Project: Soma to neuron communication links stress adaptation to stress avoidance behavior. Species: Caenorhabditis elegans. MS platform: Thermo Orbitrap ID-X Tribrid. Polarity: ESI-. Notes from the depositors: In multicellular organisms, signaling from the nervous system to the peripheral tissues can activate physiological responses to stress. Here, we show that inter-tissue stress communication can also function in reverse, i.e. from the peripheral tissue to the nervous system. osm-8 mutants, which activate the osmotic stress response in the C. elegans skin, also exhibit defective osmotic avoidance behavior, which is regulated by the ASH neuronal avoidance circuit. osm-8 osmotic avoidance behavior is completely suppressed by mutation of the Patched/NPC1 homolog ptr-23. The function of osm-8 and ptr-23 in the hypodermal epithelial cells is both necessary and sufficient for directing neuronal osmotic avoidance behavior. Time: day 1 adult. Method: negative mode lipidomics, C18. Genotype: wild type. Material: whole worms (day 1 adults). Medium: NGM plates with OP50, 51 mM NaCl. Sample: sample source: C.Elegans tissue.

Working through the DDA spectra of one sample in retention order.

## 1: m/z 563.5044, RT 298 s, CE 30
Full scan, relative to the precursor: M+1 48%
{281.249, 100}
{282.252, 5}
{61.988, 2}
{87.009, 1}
Ion formula C36H67O4-; adduct and structure open. Class: Fatty Acyls.
Peaks: 281.249 = C18H33O2-

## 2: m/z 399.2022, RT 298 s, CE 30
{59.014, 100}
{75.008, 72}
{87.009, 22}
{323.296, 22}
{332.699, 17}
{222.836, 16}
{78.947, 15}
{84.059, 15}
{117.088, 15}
Ion formula C20H31O8-; adduct and structure open.
Peaks: 59.014 = C2H3O2-; 75.008 = C2H3O3-; 87.009 = C3H3O3-

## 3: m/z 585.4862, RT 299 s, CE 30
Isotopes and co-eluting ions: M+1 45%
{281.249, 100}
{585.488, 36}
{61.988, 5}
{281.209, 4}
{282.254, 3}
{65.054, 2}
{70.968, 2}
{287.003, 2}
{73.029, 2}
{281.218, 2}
Ion formula C36H66NaO4-; adduct and structure open. Another ion of the same compound would help confirm this.
Peaks: 281.249 = C18H33O2-; 585.488 = C36H66NaO4- precursor

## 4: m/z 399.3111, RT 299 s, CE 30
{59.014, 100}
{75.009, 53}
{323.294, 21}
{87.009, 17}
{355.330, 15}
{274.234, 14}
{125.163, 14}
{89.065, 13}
Ion formula C23H43O5-; adduct and structure open.
Peaks: 59.014 = C2H3O2-; 75.009 = C2H3O3-; 87.009 = C3H3O3-

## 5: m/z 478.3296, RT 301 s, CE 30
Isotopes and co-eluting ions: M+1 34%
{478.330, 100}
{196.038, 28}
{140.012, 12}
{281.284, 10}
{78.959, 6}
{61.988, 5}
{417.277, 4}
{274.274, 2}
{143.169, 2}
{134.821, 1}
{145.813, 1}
Ion formula C24H49NO6P-; adduct and structure open.
Peaks: 78.959 = O3P-; 140.012 = C2H7NO4P-; 196.038 = C5H11NO5P-; 274.274 = C16H36NO2-; 281.284 = C19H37O-; 417.277 = C22H42O5P- loss of C2H7NO; 478.330 = C24H49NO6P- precursor

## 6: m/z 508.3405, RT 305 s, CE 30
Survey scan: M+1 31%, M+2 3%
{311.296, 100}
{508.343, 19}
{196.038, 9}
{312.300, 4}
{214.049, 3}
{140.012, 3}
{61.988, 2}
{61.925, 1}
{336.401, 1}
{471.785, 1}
Lipid: LPE 20:0 (C25H52NO7P, [M-H]-).
Peaks: 196.038 = C5H11NO5P-; 311.296 = C20H39O2-; 508.343 = C25H51NO7P- precursor

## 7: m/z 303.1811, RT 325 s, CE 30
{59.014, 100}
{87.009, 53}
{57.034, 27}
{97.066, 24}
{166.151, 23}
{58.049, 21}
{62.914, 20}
Ion formula C15H27O6-; adduct and structure open.
Peaks: 57.034 = C3H5O-; 59.014 = C2H3O2-; 87.009 = C3H3O3-; 97.066 = C6H9O-

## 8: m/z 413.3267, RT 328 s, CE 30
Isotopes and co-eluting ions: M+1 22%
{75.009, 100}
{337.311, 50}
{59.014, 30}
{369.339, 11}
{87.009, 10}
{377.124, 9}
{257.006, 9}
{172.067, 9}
Ion formula probably C24H45O5-.
Peaks: 59.014 = C2H3O2-; 75.009 = C2H3O3-; 87.009 = C3H3O3-; 337.311 = C22H41O2- loss of C2H4O3

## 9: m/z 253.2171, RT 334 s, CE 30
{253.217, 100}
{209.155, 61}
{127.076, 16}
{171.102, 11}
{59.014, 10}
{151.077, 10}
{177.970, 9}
C16H29O2-; most likely C16H30O2 as [M-H]-. No structure assigned. Class: Fatty Acyls.
Peaks: 59.014 = C2H3O2-; 127.076 = C7H11O2-; 209.155 = C13H21O2- loss of C3H8; 253.217 = C16H29O2- precursor

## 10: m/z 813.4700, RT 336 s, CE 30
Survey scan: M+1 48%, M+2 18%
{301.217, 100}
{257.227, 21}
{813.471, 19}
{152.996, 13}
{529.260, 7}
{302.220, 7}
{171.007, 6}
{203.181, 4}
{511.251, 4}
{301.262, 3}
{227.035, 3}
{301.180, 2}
PG 20:5_20:5, C46H71O10P, [M-H]-; phosphatidylglycerol (or its isomer BMP) by its class-specific fragments.
Peaks: 152.996 = C3H6O5P-; 171.007 = C3H8O6P-; 257.227 = C19H29-; 301.217 = C20H29O2-; 813.471 = C46H70O10P- precursor

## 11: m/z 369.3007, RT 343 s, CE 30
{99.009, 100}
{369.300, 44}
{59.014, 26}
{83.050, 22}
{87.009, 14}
C22H41O4-; most likely C22H42O4 as [M-H]-. No structure assigned.
Peaks: 59.014 = C2H3O2-; 83.050 = C5H7O-; 87.009 = C3H3O3-; 99.009 = C4H3O3-; 369.300 = C22H41O4- precursor
Chance of each structure for C22H42O4 [M-H]-: 0.12 4-octadecoxy-4-oxobutanoic acid, CCCCCCCCCCCCCCCCCCOC(=O)CCC(=O)O; 0.04 4-(16-methylheptadecoxy)-4-oxobutanoic acid, CC(C)CCCCCCCCCCCCCCCOC(=O)CCC(=O)O; 0.03 Di(2-ethylhexyl) adipate, CCCCC(CC)COC(=O)CCCCC(=O)OCC(CC)CCCC; 0.81 something else

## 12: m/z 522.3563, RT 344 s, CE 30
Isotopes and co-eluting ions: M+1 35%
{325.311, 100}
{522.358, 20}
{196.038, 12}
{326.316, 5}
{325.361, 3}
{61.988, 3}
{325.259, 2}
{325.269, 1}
[M-H]- of LPE 21:0, C26H54NO7P (rule-based lipid annotation).
Peaks: 196.038 = C5H11NO5P-; 325.311 = C21H41O2-; 522.358 = C26H53NO7P- precursor

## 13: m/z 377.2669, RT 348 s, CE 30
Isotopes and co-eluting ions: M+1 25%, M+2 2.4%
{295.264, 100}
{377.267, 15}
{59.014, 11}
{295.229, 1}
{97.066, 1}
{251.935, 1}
Ion formula C21H38NaO4-; adduct and structure open. Another ion of the same compound would help confirm this.
Peaks: 59.014 = C2H3O2-; 295.264 = C19H35O2- loss of C2H3NaO2; 377.267 = C21H38NaO4- precursor

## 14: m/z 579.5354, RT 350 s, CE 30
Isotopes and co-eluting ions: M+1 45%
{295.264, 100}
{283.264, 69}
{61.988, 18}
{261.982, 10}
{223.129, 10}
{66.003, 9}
Ion formula C37H71O4-; adduct and structure open.
Peaks: 283.264 = C18H35O2-; 295.264 = C19H35O2-

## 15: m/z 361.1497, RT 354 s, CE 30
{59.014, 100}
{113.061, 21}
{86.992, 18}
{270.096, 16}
Ion formula C16H25O9-; adduct and structure open.
Peaks: 59.014 = C2H3O2-; 113.061 = C6H9O2-

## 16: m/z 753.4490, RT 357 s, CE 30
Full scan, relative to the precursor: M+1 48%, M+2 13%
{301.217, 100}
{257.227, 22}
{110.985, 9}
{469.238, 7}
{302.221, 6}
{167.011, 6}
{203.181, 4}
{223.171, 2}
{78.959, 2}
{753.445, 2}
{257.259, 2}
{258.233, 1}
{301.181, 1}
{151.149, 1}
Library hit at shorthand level: *OCC(COP(=O)(O)OC)O* with * = 2 chains, 40:10 in total | C44H67O8P | [M-H]-.
Peaks: 167.011 = C4H8O5P-; 203.181 = C15H23-; 257.227 = C19H29-; 301.217 = C20H29O2-; 753.445 = C44H66O8P- precursor

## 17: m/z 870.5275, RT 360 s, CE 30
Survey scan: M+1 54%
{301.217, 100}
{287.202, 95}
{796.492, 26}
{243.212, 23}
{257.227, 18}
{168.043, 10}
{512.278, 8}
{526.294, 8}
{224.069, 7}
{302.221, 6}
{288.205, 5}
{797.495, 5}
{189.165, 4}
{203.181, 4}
Head-group and chain ions give phosphatidylcholine: PC 19:5_20:5, C47H74NO8P, [M+CH3COO]-.
Peaks: 168.043 = C4H11NO4P-; 189.165 = C14H21-; 224.069 = C7H15NO5P-; 243.212 = C18H27-; 257.227 = C19H29-; 287.202 = C19H27O2-; 301.217 = C20H29O2-; 512.278 = C26H43NO7P-; 526.294 = C27H45NO7P-; 796.492 = C46H71NO8P- loss of C3H6O2

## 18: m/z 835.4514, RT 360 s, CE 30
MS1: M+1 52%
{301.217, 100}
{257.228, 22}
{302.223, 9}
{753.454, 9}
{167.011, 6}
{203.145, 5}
Unknown.

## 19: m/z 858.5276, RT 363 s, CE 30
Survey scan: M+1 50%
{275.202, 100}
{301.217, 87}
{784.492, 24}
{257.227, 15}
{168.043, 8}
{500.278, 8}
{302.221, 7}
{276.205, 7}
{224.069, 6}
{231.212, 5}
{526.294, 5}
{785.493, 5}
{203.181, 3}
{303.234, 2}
phosphatidylcholine; PC 18:4_20:5; C46H74NO8P; [M+CH3COO]-.
Peaks: 168.043 = C4H11NO4P-; 224.069 = C7H15NO5P-; 231.212 = C17H27-; 257.227 = C19H29-; 275.202 = C18H27O2-; 301.217 = C20H29O2-; 500.278 = C25H43NO7P-; 526.294 = C27H45NO7P-; 784.492 = C45H71NO8P- loss of C3H6O2

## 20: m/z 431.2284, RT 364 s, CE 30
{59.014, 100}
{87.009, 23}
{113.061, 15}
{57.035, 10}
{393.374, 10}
Ion formula C21H35O9-; adduct and structure open.
Peaks: 57.035 = C3H5O-; 59.014 = C2H3O2-; 87.009 = C3H3O3-; 113.061 = C6H9O2-

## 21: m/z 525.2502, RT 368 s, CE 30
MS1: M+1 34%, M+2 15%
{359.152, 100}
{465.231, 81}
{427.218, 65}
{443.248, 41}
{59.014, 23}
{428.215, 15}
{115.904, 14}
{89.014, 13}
No confident match or formula.

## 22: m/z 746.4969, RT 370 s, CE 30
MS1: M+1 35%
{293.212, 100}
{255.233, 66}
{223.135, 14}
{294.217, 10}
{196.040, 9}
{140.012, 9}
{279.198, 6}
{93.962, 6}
Lipid PE 34:2;O2 (C39H74NO10P, [M-H]-); chains and positions are not fixed.
Peaks: 140.012 = C2H7NO4P-; 255.233 = C16H31O2-; 293.212 = C18H29O3-

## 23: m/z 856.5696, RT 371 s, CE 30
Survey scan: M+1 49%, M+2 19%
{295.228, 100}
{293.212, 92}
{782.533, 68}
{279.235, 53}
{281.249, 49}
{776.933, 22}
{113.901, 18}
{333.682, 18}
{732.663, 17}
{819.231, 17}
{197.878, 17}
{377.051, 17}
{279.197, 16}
Lipid PC 36:4;O (C44H80NO9P, [M+CH3COO]-); chains and positions are not fixed.
Peaks: 281.249 = C18H33O2-; 293.212 = C18H29O3-; 295.228 = C18H31O3-; 782.533 = C43H77NO9P- loss of C3H6O2

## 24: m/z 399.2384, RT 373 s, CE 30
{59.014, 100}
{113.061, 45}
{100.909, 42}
Ion formula C21H35O7-; adduct and structure open.
Peaks: 59.014 = C2H3O2-; 113.061 = C6H9O2-

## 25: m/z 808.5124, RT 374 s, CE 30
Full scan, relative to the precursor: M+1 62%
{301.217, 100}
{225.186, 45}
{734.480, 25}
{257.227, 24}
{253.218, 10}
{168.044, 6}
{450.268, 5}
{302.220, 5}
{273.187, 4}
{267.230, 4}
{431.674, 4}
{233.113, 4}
phosphatidylcholine; PC 14:1_20:5; C42H72NO8P; [M+CH3COO]-.
Peaks: 168.044 = C4H11NO4P-; 225.186 = C14H25O2-; 253.218 = C16H29O2-; 257.227 = C19H29-; 301.217 = C20H29O2-

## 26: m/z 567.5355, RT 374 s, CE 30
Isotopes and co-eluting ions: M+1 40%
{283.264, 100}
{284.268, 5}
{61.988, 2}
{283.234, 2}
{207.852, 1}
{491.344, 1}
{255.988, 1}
Ion formula C36H71O4-; adduct and structure open.
Peaks: 283.264 = C18H35O2-

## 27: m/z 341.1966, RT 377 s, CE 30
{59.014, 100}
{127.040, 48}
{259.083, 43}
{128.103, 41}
Ion formula C18H29O6-; adduct and structure open.
Peaks: 59.014 = C2H3O2-; 127.040 = C6H7O3-

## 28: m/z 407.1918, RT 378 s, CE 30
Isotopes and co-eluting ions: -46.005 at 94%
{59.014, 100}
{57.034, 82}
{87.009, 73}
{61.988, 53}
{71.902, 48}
Ion formula C18H31O10-; adduct and structure open. Another ion of the same compound would help confirm this.
Peaks: 57.034 = C3H5O-; 59.014 = C2H3O2-; 87.009 = C3H3O3-

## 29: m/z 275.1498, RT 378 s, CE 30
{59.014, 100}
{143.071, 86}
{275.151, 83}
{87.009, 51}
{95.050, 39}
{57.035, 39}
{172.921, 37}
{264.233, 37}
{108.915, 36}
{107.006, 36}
Ion formula C13H23O6-; adduct and structure open.
Peaks: 57.035 = C3H5O-; 59.014 = C2H3O2-; 87.009 = C3H3O3-; 95.050 = C6H7O-; 143.071 = C7H11O3-; 275.151 = C13H23O6- precursor

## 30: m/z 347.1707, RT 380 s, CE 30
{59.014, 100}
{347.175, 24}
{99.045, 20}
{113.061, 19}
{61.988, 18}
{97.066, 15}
Ion formula C16H27O8-; adduct and structure open.
Peaks: 59.014 = C2H3O2-; 97.066 = C6H9O-; 99.045 = C5H7O2-; 113.061 = C6H9O2-

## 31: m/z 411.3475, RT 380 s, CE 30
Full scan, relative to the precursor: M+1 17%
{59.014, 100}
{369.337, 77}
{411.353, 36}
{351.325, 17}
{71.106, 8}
Ion formula C25H47O4-; adduct and structure open. Class: Fatty Acyls.
Peaks: 59.014 = C2H3O2-; 369.337 = C23H45O3- loss of C2H2O; 411.353 = C25H47O4- precursor

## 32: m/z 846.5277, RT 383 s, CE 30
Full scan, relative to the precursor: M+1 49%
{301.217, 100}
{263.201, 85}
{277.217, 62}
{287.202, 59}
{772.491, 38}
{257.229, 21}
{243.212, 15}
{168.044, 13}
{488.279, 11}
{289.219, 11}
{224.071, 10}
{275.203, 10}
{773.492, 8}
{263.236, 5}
phosphatidylcholine; PC 37:8; C45H74NO8P; [M+CH3COO]-.
Peaks: 168.044 = C4H11NO4P-; 243.212 = C18H27-; 263.201 = C17H27O2-; 277.217 = C18H29O2-; 287.202 = C19H27O2-; 301.217 = C20H29O2-; 488.279 = C24H43NO7P-; 772.491 = C44H71NO8P- loss of C3H6O2

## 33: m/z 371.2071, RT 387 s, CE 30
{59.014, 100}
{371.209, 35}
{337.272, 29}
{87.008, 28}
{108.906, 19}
Ion formula C19H31O7-; adduct and structure open.
Peaks: 59.014 = C2H3O2-; 87.008 = C3H3O3-; 371.209 = C19H31O7- precursor
